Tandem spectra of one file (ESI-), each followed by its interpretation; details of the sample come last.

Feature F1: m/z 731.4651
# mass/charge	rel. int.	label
110.9851	10.02	CH4O4P-
167.0120	7.45	C4H8O5P-
257.2272	21.66	C19H29-
279.2330	89.16	C18H31O2-
280.2367	6.09
301.2172	100.00	C20H29O2-
302.2217	6.19
447.2510	8.14	C22H40O7P-
731.4686	5.51	C42H68O8P- (precursor)
Annotation: C42H68O8P-; most likely C42H69O8P as [M-H]-. No structure assigned. Likely class: Glycerophospholipids. It comes off at 7.2 min. Collision energy 30.
Ranked candidates for C42H69O8P [M-H]-: CCC=CCC=CCC=CCC=CCC=CCCCC(=O)OC(COC(=O)CCCCCCCC=CCC=CCCCCC)COP(=O)(O)OC: 46% | CCC=CCC=CCC=CCC=CCC=CCCCC(=O)OCC(COP(=O)(O)OC)OC(=O)CCCCCCCC=CCC=CCCCCC (in silico): 6% | none of these: 48%

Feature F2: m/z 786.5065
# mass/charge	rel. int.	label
224.0704	13.33
225.1864	34.89	C14H25O2-
251.2021	100.00	C16H27O2-
253.2167	92.92	C16H29O2-
277.2181	52.44	C18H29O2-
279.2329	92.48	C18H31O2-
293.2134	19.84
295.2622	9.53
301.2161	76.12
712.4946	40.50
Annotation: C45H73NO8P-; most likely C45H74NO8P as [M-H]-. No structure assigned. Likely class: Glycerophospholipids. It comes off at 7.4 min. Collision energy 30.
Ranked candidates for C45H74NO8P [M-H]-: CCC=CCC=CCC=CCC=CCC=CCCCC(=O)OC(COC(=O)CCCCCCCC=CCC=CCC=CCC)COP(=O)(O)OCCN(C)C: 21% | CCC=CCC=CCC=CCC=CCC=CCCCC(=O)OCC(COP(=O)(O)OCCN(C)C)OC(=O)CCCCCCCC=CCC=CCC=CCC: 14% | none of these: 65%

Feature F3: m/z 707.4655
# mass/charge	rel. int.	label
253.2174	39.09	C16H29O2-
277.2168	100.00	C18H29O2-
279.2322	70.02	C18H31O2-
303.2332	38.67	C20H31O2-
371.2653	13.07
393.2538	13.23
Annotation: C40H68O8P-; most likely C40H69O8P as [M-H]-. No structure assigned. It comes off at 7.5 min. Collision energy 30.
Ranked candidates for C40H69O8P [M-H]-: CCC=CCC=CCC=CCC=CCCCCCCC(=O)OC(COC(=O)CCCCCCCC=CCCCCCC)COP(=O)(O)OC: 15% | CCC=CCC=CCC=CCCCCCCCC(=O)OCC(COP(=O)(O)OC)OC(=O)CCCCCCCC=CCC=CCCCCC (in silico): 6% | CCC=CCC=CCC=CCC=CCCCCC(=O)OC(COC(=O)CCCCCCCC=CCCCCCCC)COP(=O)(O)OCC: 5% | none of these: 74%

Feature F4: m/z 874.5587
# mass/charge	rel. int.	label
96.9605	10.33
257.2276	7.29	C19H29-
289.2168	23.30	C19H29O2-
291.2329	100.00	C19H31O2-
292.2371	9.82
297.2431	6.71	C18H33O3-
301.2175	36.52	C20H29O2-
303.2330	27.42	C20H31O2-
305.2490	14.14	C20H33O2-
800.5165	20.76
Annotation: C49H81NO10P-; most likely C47H78NO8P as [M+CH3COO]-. No structure assigned. It comes off at 7.5 min. Collision energy 30.

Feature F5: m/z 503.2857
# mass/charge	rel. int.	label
59.0138	100.00	C2H3O2-
97.0662	32.47	C6H9O-
176.9251	34.28
230.1769	27.95
Annotation: Ion formula C25H43O10-; adduct and structure open. Another ion of the same compound would help confirm this. It comes off at 7.6 min. Collision energy 30.

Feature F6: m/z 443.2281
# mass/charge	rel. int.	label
59.0138	100.00	C2H3O2-
70.9261	19.15
92.1133	22.90
282.0361	19.84
Annotation: Ion formula C22H35O9-; adduct and structure open. Another ion of the same compound would help confirm this. It comes off at 7.7 min. Collision energy 30.

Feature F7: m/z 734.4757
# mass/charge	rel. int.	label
275.2016	53.81	C18H27O2-
277.2178	78.22	C18H29O2-
279.2330	100.00	C18H31O2-
303.2354	16.41
304.2373	19.36
495.3161	11.99
505.0352	12.23
Annotation: C41H69NO8P-; most likely C41H70NO8P as [M-H]-. No structure assigned. It comes off at 7.8 min. Collision energy 30.

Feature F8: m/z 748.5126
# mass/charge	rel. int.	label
227.2017	100.00	C14H27O2-
239.2009	69.53	C15H27O2-
267.2337	20.03	C17H31O2-
565.7286	13.59
674.4761	31.84	C36H69NO8P-
Annotation: PC 14:0_15:1, C37H72NO8P, [M+CH3COO]-; phosphatidylcholine by its class-specific fragments. It comes off at 7.8 min. Collision energy 30.

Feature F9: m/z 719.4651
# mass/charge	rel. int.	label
110.9856	10.14	CH4O4P-
167.0114	6.88	C4H8O5P-
203.1810	3.54
257.2275	21.02	C19H29-
267.2329	78.61	C17H31O2-
268.2368	7.81
301.2174	100.00	C20H29O2-
302.2219	8.20
435.2512	15.61	C21H40O7P-
719.4678	7.39	C41H68O8P- (precursor)
Annotation: C41H68O8P-; most likely C41H69O8P as [M-H]-. No structure assigned. It comes off at 7.9 min. Collision energy 30.
Ranked candidates for C41H69O8P [M-H]-: CCC=CCC=CCC=CCC=CCC=CCCCC(=O)OC(COC(=O)CCCCCCCC=CCCCCCCC)COP(=O)(O)OC: 49% | CCC=CCC=CCC=CCC=CCCCCC(=O)OC(COC(=O)CCCCCCCC=CCC=CCCCCCC)COP(=O)(O)OC: 3% | CCC=CCC=CCC=CCC=CCC=CCCCC(=O)OCC(COP(=O)(O)OC)OC(=O)CCCCCCCC=CCCCCCCC (in silico): 3% | none of these: 45%

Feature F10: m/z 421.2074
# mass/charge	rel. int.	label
57.0349	70.46	C3H5O-
59.0138	100.00	C2H3O2-
86.1171	47.27
113.0607	48.97	C6H9O2-
277.7020	49.83
Annotation: Ion formula C19H33O10-; adduct and structure open. It comes off at 7.9 min. Collision energy 30.

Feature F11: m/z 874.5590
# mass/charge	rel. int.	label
128.0407	15.86
289.2172	67.97	C19H29O2-
291.2335	16.28	C19H31O2-
301.2205	19.74
303.2323	100.00	C20H31O2-
306.8460	15.06
376.1457	13.99
407.4118	15.52
800.5278	21.61
Annotation: Lipid: PC 19:4_20:4 (C47H78NO8P, [M+CH3COO]-). It comes off at 8.0 min. Collision energy 30.

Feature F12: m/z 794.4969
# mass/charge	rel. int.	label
198.0177	3.31	C4H9NO6P-
203.1812	3.55	C15H23-
254.0426	3.26	C7H13NO7P-
255.2327	66.41	C16H31O2-
256.2345	3.54
257.2274	18.25	C19H29-
301.2170	100.00	C20H29O2-
302.2237	4.77
510.2853	8.29
794.5006	19.37	C43H73NO10P- (precursor)
Annotation: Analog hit: PE 36:5 | [M-H]- | delta +58.0055 | +C2H2O2. Likely C43H74NO10P, observed as [M-H]-. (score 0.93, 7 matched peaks). It comes off at 8.0 min. Collision energy 30.

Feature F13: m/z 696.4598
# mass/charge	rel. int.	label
84.0994	10.92
133.9822	10.70
239.2022	31.40	C15H27O2-
249.1869	28.59	C16H25O2-
267.2312	18.51
277.2166	100.00	C18H29O2-
278.2223	16.64
Annotation: Tentative composition C38H67NO8P-. It comes off at 8.1 min. Collision energy 30.

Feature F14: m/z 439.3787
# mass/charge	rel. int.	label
59.0139	100.00	C2H3O2-
101.9307	12.38
240.0630	11.71
379.3562	19.08
397.3697	96.73	C25H49O3-
439.3793	69.92	C27H51O4- (precursor)
Annotation: Ion formula C27H51O4-; adduct and structure open. It comes off at 8.1 min. Collision energy 30.

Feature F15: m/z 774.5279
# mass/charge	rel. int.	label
225.1846	12.08
239.2015	31.10	C15H27O2-
241.2181	5.20	C15H29O2-
251.2007	9.63	C16H27O2-
253.2171	100.00	C16H29O2-
254.2205	5.11
267.2331	27.76	C17H31O2-
281.2499	7.18
464.2799	4.53
700.4940	31.27	C38H71NO8P-
Annotation: Fragments are those of a phosphatidylcholine. Mass fits PC 31:2, C39H74NO8P, as [M+CH3COO]-. It comes off at 8.1 min. Collision energy 30.

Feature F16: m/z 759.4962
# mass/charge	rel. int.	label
206.9509	8.61
240.2779	7.75
269.9727	7.82
279.2332	31.64	C18H31O2-
303.2325	100.00	C20H31O2-
305.2490	88.72	C20H33O2-
473.2736	9.97
487.6627	8.65
678.6070	10.17
Annotation: Ion formula C44H72O8P-; adduct and structure open. It comes off at 8.4 min. Collision energy 30.

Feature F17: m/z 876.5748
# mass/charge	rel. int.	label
216.1149	9.48
224.0719	12.20	C14H10NO2-
289.2179	37.43	C19H29O2-
291.2321	97.56	C19H31O2-
303.2335	100.00	C20H31O2-
304.2355	11.65
305.2498	42.63
306.2525	14.21
433.3313	11.71	C27H45O4-
802.5409	31.52	C46H77NO8P-
Annotation: phosphatidylcholine; PC 39:7; C47H80NO8P; [M+CH3COO]-. It comes off at 8.4 min. Collision energy 30.

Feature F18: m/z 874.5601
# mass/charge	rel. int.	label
152.1031	9.17
224.0684	13.89	C7H15NO5P-
301.2183	44.82	C20H29O2-
303.2351	48.51
305.2489	100.00	C20H33O2-
530.3312	13.22
578.0843	12.01
814.5322	26.95
Annotation: C49H81NO10P-; most likely C48H80NO8P as [M+HCOO]-. No structure assigned. It comes off at 8.5 min. Collision energy 30.

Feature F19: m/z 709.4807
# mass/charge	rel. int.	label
110.9860	4.09	CH4O4P-
253.2176	7.36
277.2168	16.39	C18H29O2-
279.2329	100.00	C18H31O2-
280.2372	5.66
281.2491	5.34	C18H33O2-
305.2499	3.60
447.2482	3.91
Annotation: C40H71O8P, seen as [M-H]-: *OCC(COP(=O)(O)OC)O* with * = 2 chains, 36:4 in total. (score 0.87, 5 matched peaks). It comes off at 8.6 min. Collision energy 30.

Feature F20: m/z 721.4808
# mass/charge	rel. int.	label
140.0122	5.25
241.2174	36.38	C15H29O2-
257.2271	14.83	C19H29-
267.2327	50.20	C17H31O2-
275.2030	14.12
301.2172	57.91	C20H29O2-
303.2331	100.00	C20H31O2-
303.2751	6.03
438.2654	5.69
721.4789	6.18	C41H70O8P- (precursor)
Annotation: C41H70O8P-; most likely C41H71O8P as [M-H]-. No structure assigned. Likely class: Glycerophospholipids. It comes off at 8.7 min. Collision energy 30.
Ranked candidates for C41H71O8P [M-H]-: CCC=CCC=CCC=CCC=CCCCCCCC(=O)OC(COC(=O)CCCCCCCC=CCCCCCCC)COP(=O)(O)OC: 46% | CCC=CCC=CCC=CCC=CCCCCC(=O)OC(COC(=O)CCCCCCCC=CCCCCCCCC)COP(=O)(O)OCC: 3% | none of these: 51%

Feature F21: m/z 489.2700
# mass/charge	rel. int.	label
59.0139	100.00	C2H3O2-
87.0085	36.43	C3H3O3-
97.0658	38.84	C6H9O-
143.0721	30.49	C7H11O3-
Annotation: Ion formula C24H41O10-; adduct and structure open. It comes off at 8.8 min. Collision energy 30.

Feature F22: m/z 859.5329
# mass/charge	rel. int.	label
241.0126	26.86	C6H10O8P-
279.2332	46.34	C18H31O2-
281.2481	39.16	C18H33O2-
323.3848	7.43
417.2397	13.76
469.8110	7.60
577.2778	9.51	C27H46O11P-
579.2910	8.79
709.7842	9.20
859.5332	100.00	C45H80O13P- (precursor)
Annotation: Level 3: PI 18:1_18:2 | C45H81O13P | [M-H]-. It comes off at 8.8 min. Collision energy 30.

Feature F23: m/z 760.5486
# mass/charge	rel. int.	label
223.1343	13.59	C13H19O3-
257.2278	11.08	C19H29-
279.2330	52.73	C18H31O2-
293.2124	100.00	C18H29O3-
295.2286	21.73	C18H31O3-
301.2171	75.88	C20H29O2-
302.2220	9.46
448.3201	10.24	C23H47NO5P-
466.3307	20.30	C23H49NO6P-
672.4626	10.42	C36H67NO8P-
Annotation: Ion formula C41H79NO9P-; adduct and structure open. Likely class: Glycerophospholipids. It comes off at 8.9 min. Collision energy 30.

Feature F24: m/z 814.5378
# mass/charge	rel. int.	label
224.0722	3.67
259.2446	7.85
301.2181	8.12	C20H29O2-
303.2328	100.00	C20H31O2-
303.2748	4.69
304.2382	4.12
305.2492	7.67	C20H33O2-
Annotation: C47H77NO8P-; most likely C47H78NO8P as [M-H]-. No structure assigned. It comes off at 8.9 min. Collision energy 30.
Ranked candidates for C47H78NO8P [M-H]-: CCC=CCC=CCC=CCC=CCC=CCCCC(=O)OC(COC(=O)CCCCCCC=CCC=CCC=CCCCCC)COP(=O)(O)OCCN(C)C: 44% | none of these: 56%

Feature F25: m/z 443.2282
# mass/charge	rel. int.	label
51.9128	33.84
59.0140	100.00	C2H3O2-
113.0612	36.18	C6H9O2-
150.0256	33.79
Annotation: Ion formula C22H35O9-; adduct and structure open. Another ion of the same compound would help confirm this. It comes off at 9.0 min. Collision energy 30.

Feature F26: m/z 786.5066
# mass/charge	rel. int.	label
140.0116	7.81	C2H7NO4P-
196.0383	9.10	C5H11NO5P-
257.2259	17.68
301.2173	96.00	C20H29O2-
302.2222	5.91
303.2329	40.99	C20H31O2-
305.2485	100.00	C20H33O2-
306.2547	6.83
502.2959	9.59
786.5081	7.50	C45H73NO8P- (precursor)
Annotation: Lipid: PE 40:8 (C45H74NO8P, [M-H]-). It comes off at 9.0 min. Collision energy 30.

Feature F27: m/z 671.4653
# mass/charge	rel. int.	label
183.9301	5.53
218.8660	6.71
239.2021	25.61	C15H27O2-
253.2172	100.00	C16H29O2-
267.2333	59.72	C17H31O2-
279.2330	10.27	C18H31O2-
279.7900	6.25
281.2487	58.06	C18H33O2-
423.6772	7.26
671.4641	8.96	C37H68O8P- (precursor)
Annotation: C37H68O8P-; most likely C37H69O8P as [M-H]-. No structure assigned. Likely class: Glycerophospholipids. It comes off at 9.0 min. Collision energy 30.

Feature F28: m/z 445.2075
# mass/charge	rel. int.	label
59.0139	100.00	C2H3O2-
73.0300	23.19	C3H5O2-
113.0610	32.74	C6H9O2-
137.0603	17.02	C8H9O2-
155.0868	16.30	C12H11-
180.9327	18.02
Annotation: Ion formula C21H33O10-; adduct and structure open. It comes off at 9.1 min. Collision energy 30.

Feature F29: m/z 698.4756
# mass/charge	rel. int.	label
140.0117	6.76	C2H7NO4P-
239.2016	10.02	C15H27O2-
241.2172	40.58	C15H29O2-
251.2016	29.57	C16H27O2-
267.2329	20.01	C17H31O2-
277.2173	100.00	C18H29O2-
278.2206	7.45
279.2328	32.45	C18H31O2-
438.2626	5.69	C20H41NO7P-
698.4768	12.62	C38H69NO8P- (precursor)
Annotation: [M-H]- of PE 33:3, C38H70NO8P (rule-based lipid annotation). It comes off at 9.2 min. Collision energy 30.

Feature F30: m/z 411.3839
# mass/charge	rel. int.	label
57.0346	0.63	C3H5O-
59.0138	3.09	C2H3O2-
61.9882	0.70
87.0087	0.92	C3H3O3-
113.0605	0.70	C6H9O2-
139.0766	0.54	C8H11O2-
365.3785	11.91	C25H49O-
411.3854	100.00	C26H51O3- (precursor)
Annotation: Ion formula C26H51O3-; adduct and structure open. It comes off at 9.3 min. Collision energy 30.

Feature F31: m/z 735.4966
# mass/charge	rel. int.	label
110.9857	5.19	CH4O4P-
167.0114	4.27	C4H8O5P-
275.2014	13.20	C18H27O2-
281.2484	59.28	C18H33O2-
303.2328	100.00	C20H31O2-
304.2371	5.66
449.2693	4.81
735.4919	6.65	C42H72O8P- (precursor)
Annotation: C42H72O8P-; most likely C42H73O8P as [M-H]-. No structure assigned. Likely class: Glycerophospholipids. It comes off at 9.3 min. Collision energy 30.
Ranked candidates for C42H73O8P [M-H]-: CCC=CCC=CCC=CCC=CCCCCCCC(=O)OC(COC(=O)CCCCCCCC=CCCCCCCCC)COP(=O)(O)OC: 47% | CCC=CCC=CCC=CCC=CCCCCC(=O)OC(COC(=O)CCCCCCCCCC=CCCCCCCCC)COP(=O)(O)OC: 3% | none of these: 50%

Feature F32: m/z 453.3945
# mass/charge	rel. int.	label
59.0138	100.00	C2H3O2-
93.8980	3.52
393.3718	18.87
411.3847	70.75	C26H51O3-
453.3961	75.20	C28H53O4- (precursor)
Annotation: Ion formula C28H53O4-; adduct and structure open. It comes off at 9.3 min. Collision energy 30.

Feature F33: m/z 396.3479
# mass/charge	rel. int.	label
74.0768	17.85
97.9961	18.62
114.1350	18.40
323.3307	29.93
368.3533	100.00	C23H46NO2-
Annotation: Ion formula C24H46NO3-; adduct and structure open. It comes off at 9.5 min. Collision energy 30.

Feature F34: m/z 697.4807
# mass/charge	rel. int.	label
167.0120	3.04
267.2329	44.51	C17H31O2-
267.2664	3.49
269.2481	3.19
279.1930	3.28
279.2330	100.00	C18H31O2-
280.2357	4.60
435.2542	3.73
697.4763	7.27	C39H70O8P- (precursor)
Annotation: C39H70O8P-; most likely C39H71O8P as [M-H]-. No structure assigned. It comes off at 9.5 min. Collision energy 30.
Ranked candidates for C39H71O8P [M-H]-: CCCCCC=CCC=CCCCCCCCC(=O)OC(COC(=O)CCCCCCCC=CCCCCCCC)COP(=O)(O)OC: 44% | CCC=CCC=CCC=CCCCCCCCCCC(=O)OC(COC(=O)CCCCCCCCCCCCCC)COP(=O)(O)OC: 7% | CCCCC=CCC=CCCCCCCCC(=O)OC(COC(=O)CCCCCCCC=CCCCCCCCC)COP(=O)(O)OC: 4% | none of these: 45%

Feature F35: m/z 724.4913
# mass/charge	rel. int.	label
140.0124	6.70	C2H7NO4P-
241.2174	39.04	C15H29O2-
259.2387	3.14
303.2331	100.00	C20H31O2-
304.2370	5.58
380.2977	3.20
438.2644	5.58
724.4894	7.25	C40H71NO8P- (precursor)
Annotation: Head-group and chain ions give phosphatidylethanolamine: PE 15:0_20:4, C40H72NO8P, [M-H]-. It comes off at 9.5 min. Collision energy 30.

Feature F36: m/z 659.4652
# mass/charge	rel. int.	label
74.9157	8.93
90.9631	7.92
123.8685	8.89
241.2174	60.50	C15H29O2-
267.2326	100.00	C17H31O2-
277.1225	46.34	C19H17O2-
281.2489	38.28	C18H33O2-
476.7192	8.55
501.8196	8.88
Annotation: C36H68O8P-; most likely C36H69O8P as [M-H]-. No structure assigned. It comes off at 9.5 min. Collision energy 30.
Ranked candidates for C36H69O8P [M-H]-: CCCCCCCC=CCCCCCCCC(=O)OC(COC(=O)CCCCCCCCCCCCCC)COP(=O)(O)OC: 22% | CCCCCCCC=CCCCCCCCC(=O)OC(COC(=O)CCCCCCCCCCCCC)COP(=O)(O)OCC: 5% | none of these: 73%

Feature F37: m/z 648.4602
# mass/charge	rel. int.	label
227.2016	65.77	C14H27O2-
228.2066	5.11
228.2682	3.34
241.2172	100.00	C15H29O2-
284.8138	3.33
333.3036	4.78
424.2445	3.86
648.4590	8.86	C34H67NO8P- (precursor)
Annotation: C34H67NO8P-; most likely C34H68NO8P as [M-H]-. No structure assigned. Likely class: Glycerophospholipids. It comes off at 9.6 min. Collision energy 30.

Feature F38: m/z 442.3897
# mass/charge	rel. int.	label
58.8875	24.82
59.0140	100.00	C2H3O2-
82.9112	24.17
290.8016	24.91
Annotation: Ion formula C26H52NO4-; adduct and structure open. It comes off at 9.6 min. Collision energy 30.

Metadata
Species: Caenorhabditis elegans
Acquired on: Thermo Orbitrap ID-X Tribrid
Preparation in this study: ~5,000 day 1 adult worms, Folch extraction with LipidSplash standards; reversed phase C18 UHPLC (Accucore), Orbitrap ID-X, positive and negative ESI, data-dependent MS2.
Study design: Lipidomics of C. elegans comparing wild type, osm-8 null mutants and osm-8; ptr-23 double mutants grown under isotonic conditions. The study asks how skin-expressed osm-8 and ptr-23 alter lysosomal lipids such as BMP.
Run details: genotype: osm-8(dr170) ptr-23(dr180) double mutant; method: negative mode lipidomics, C18; material: whole worms (day 1 adults); time: day 1 adult; medium: NGM plates with OP50, 51 mM NaCl
Dataset: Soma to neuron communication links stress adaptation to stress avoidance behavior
